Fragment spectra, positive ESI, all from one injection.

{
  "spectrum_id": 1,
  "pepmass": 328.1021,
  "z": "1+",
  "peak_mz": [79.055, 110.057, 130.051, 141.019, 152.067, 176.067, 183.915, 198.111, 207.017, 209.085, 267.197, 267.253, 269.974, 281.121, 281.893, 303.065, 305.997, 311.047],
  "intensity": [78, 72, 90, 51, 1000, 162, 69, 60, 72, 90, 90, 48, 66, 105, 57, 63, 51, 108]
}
Composition C14H18NO8+; not identified further. Likely class: Organooxygen compounds. Estimated probability 0.95. tR 0.6 min.
Annotated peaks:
- 79.055 = C6H7+
- 130.051 = C5H8NO3+
- 141.019 = C6H5O4+
- 198.111 = C10H16NO3+

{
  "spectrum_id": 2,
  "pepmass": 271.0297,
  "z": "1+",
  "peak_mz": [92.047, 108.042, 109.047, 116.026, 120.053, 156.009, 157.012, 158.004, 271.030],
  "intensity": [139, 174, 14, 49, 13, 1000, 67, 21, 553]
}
[M+H]+ of C9H10N4O2S2: sulfamethizole, Cc1nnc(NS(=O)(=O)c2ccc(N)cc2)s1. Likely class: Benzene and substituted derivatives. Estimated probability 0.94. tR 2.7 min.
Structure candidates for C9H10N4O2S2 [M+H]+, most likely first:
- sulfamethizole, Cc1nnc(NS(=O)(=O)c2ccc(N)cc2)s1, p=0.94
- none of these, p=0.06
Annotated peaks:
- 108.042 = C4H4N4+•
- 156.009 = C4H4N4OS+•
- 271.030 = C9H11N4O2S2+ precursor

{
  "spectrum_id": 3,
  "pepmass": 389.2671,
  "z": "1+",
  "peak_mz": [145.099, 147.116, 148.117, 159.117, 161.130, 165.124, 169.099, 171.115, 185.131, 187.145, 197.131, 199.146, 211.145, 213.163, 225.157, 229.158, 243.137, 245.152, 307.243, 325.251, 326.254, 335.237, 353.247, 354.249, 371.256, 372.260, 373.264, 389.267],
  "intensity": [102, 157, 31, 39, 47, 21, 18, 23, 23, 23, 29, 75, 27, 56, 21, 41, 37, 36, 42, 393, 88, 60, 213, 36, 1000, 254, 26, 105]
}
Composition C24H37O4+; not identified further. Likely class: Steroids and steroid derivatives. Estimated probability 1.00. tR 5.2 min.
Annotated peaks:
- 147.116 = C11H15+
- 213.163 = C16H21+
- 229.158 = C16H21O+
- 307.243 = C23H31+ (CH6O4 lost)
- 325.251 = C23H33O+ (CH2O2 + H2O lost)
- 335.237 = C24H31O+ (3 H2O lost)
- 353.247 = C24H33O2+ (2 H2O lost)
- 371.256 = C24H35O3+ (H2O lost)
- 389.267 = C24H37O4+ precursor

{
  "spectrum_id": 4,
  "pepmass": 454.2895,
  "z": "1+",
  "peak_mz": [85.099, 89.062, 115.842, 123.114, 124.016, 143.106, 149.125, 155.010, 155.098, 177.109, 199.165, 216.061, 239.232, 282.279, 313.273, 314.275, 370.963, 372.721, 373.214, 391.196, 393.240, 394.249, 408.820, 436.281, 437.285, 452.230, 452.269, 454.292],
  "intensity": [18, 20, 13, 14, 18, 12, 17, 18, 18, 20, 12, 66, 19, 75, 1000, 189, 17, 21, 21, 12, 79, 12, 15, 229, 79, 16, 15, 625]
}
C21H44NO7P, seen as [M+H]+: LPE 16:0. Class: lysophosphatidylethanolamine. tR 5.9 min.
Annotated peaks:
- 282.279 = C18H36NO+
- 313.273 = C19H37O3+
- 393.240 = C19H38O6P+ (C2H7NO lost)
- 436.281 = C21H43NO6P+ (H2O lost)
- 454.292 = C21H45NO7P+ precursor

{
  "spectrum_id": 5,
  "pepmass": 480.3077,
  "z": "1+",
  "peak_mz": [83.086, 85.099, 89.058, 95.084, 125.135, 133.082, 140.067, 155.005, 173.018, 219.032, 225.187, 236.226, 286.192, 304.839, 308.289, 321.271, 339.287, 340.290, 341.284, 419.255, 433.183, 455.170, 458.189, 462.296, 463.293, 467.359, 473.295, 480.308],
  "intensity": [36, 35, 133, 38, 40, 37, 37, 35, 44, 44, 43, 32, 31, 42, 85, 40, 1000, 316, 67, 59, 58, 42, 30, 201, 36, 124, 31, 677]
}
Lipid: LPE 18:1 (C23H46NO7P, [M+H]+). Double-bond position and branching are not determined. tR 6.0 min.
Annotated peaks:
- 339.287 = C21H39O3+
- 419.255 = C21H40O6P+ (C2H7NO lost)
- 462.296 = C23H45NO6P+ (H2O lost)
- 480.308 = C23H47NO7P+ precursor

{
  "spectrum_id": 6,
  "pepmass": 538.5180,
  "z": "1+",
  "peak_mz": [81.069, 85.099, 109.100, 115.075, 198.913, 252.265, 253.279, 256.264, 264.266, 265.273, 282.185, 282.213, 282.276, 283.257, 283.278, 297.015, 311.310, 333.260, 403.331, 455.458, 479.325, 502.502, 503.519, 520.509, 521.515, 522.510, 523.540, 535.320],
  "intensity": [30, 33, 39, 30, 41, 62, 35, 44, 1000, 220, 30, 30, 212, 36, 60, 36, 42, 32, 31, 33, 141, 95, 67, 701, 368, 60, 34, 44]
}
Head-group and chain ions give ceramide: Cer 18:1;O2/16:0, C34H67NO3, [M+H]+. Double-bond positions are not determined. tR 9.9 min.
Annotated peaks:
- 256.264 = C16H34NO+
- 520.509 = C34H66NO2+ (H2O lost)

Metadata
Sample origin: Homo sapiens
Acquired on: maXis impact HD
This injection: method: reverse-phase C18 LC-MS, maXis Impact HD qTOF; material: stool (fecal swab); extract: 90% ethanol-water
Study: American Gut Phase 1 - Metabolomics
